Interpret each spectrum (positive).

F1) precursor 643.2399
643.240:4[precursor] 418.159:15 417.155:63[C22H25O8+] 387.144:5 235.097:2 233.081:5[C13H13O4+] 205.086:2 191.071:9[C11H11O3+] 181.050:24[C9H9O4+] 174.064:1 173.061:18[C11H9O2+] 168.073:9 167.071:100[C9H11O3+] 145.065:7[C10H9O+] 131.050:1 123.045:2 107.050:2 103.055:2
Interpretation: Ion C33H39O13+, likely [M+H]+ of C33H38O13; structure open. Likely class: Furanoid lignans. (p = 0.91). Retention 894 s.

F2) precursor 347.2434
311.222:36 294.215:27 293.212:100[C18H29O3+ loss of 3 H2O] 275.201:28 241.144:16 223.133:23 125.097:20[C8H13O+] 121.102:26[C9H13+] 111.081:19[C7H11O+] 107.086:21[C8H11+] 95.086:20[C7H11+] 95.050:34[C6H7O+] 93.071:27[C7H9+] 83.086:44[C6H11+] 81.071:28[C6H9+] 69.071:17[C5H9+] 67.055:18[C5H7+] 55.055:19[C4H7+]
Interpretation: Ion C18H35O6+, likely [M+H]+ of C18H34O6; structure open. (p = 0.98). Retention 895 s.

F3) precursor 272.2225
219.174:64[C15H23O+ loss of 2 H2O + NH3] 167.144:57[C11H19O+] 149.133:42[C11H17+] 145.102:53[C11H13+] 143.107:42[C8H15O2+] 133.102:100[C10H13+] 131.086:77[C10H11+] 125.097:47[C8H13O+] 121.102:47[C9H13+] 119.086:55[C9H11+] 107.086:51[C8H11+] 105.070:62[C8H9+] 95.086:71[C7H11+] 93.071:60[C7H9+] 91.055:40[C7H7+] 81.071:63[C6H9+] 71.050:60[C4H7O+] 67.055:44[C5H7+]
Interpretation: Ion C15H30NO3+, likely [M+NH4]+ of C15H26O3; structure open. (p = 0.95). Retention 898 s.

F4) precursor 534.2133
534.211:16[precursor] 475.198:8 474.192:20[C28H28NO6+ loss of C2H4O2] 356.123:13 355.119:44[C20H19O6+] 337.107:8 296.105:9 283.097:5[C17H15O4+] 277.086:5[C18H13O3+] 232.071:11 231.066:7[C13H11O4+] 201.055:7 187.076:7[C12H11O2+] 138.063:8 137.060:100[C8H9O2+] 121.065:30[C8H9O+] 109.065:9[C7H9O+] 93.070:5[C7H9+]
Interpretation: Ion C30H32NO8+, likely [M+H]+ of C30H31NO8; structure open. (p = 0.96). Retention 898 s.

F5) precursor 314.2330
314.235:23[precursor] 300.063:34 296.229:21 296.187:35 285.040:22 283.097:34 278.220:12 257.045:28 177.055:81 145.029:28 121.065:55[C8H9O+] 120.066:100[C4H10NO3+] 102.056:60[C4H8NO2+] 95.086:13[C7H11+] 93.070:31[C7H9+] 81.071:42[C6H9+] 74.061:55[C3H8NO+] 67.055:12[C5H7+]
Interpretation: The ion is C17H32NO4+. (p = 0.97). Retention 899 s.

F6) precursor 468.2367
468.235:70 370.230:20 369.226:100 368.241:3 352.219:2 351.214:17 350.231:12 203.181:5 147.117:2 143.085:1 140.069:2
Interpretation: Unknown. Retention 902 s.

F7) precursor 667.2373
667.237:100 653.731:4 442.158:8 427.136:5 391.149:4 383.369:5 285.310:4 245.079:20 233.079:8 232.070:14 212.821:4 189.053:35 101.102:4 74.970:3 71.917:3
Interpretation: Unassigned. Retention 903 s.

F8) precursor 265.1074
265.107:42[precursor] 248.129:25 247.097:68[C14H15O4+ loss of H2O] 220.134:29 219.101:40 218.094:31[C13H14O3+•] 217.087:24[C13H13O3+ loss of CH4O2] 205.086:100[C12H13O3+ loss of C2H4O2] 190.063:42[C11H10O3+•] 187.076:48[C12H11O2+ loss of C2H6O3] 173.060:71[C11H9O2+ loss of C3H8O3] 167.071:68[C9H11O3+ loss of C5H6O2] 159.081:35[C11H11O+] 145.065:47[C10H9O+] 107.050:27[C7H7O+] 95.086:35[C7H11+] 81.071:32[C6H9+] 67.055:24[C5H7+]
Interpretation: The ion is C14H17O5+. (p = 0.99). Retention 904 s.
Ranked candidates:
- COc1cc(C2OCC3C(O)OCC23)cc(OC)c1O as [M+H-H2O]+, p=37%
- COC(=O)C=CC=Cc1cc(OC)c(O)c(OC)c1 as [M+H]+, p=3%
- none of these, p=60%

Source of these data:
Source: Cyrtopodium glutiniferum
Instrument: Q Exactive Plus
Preparation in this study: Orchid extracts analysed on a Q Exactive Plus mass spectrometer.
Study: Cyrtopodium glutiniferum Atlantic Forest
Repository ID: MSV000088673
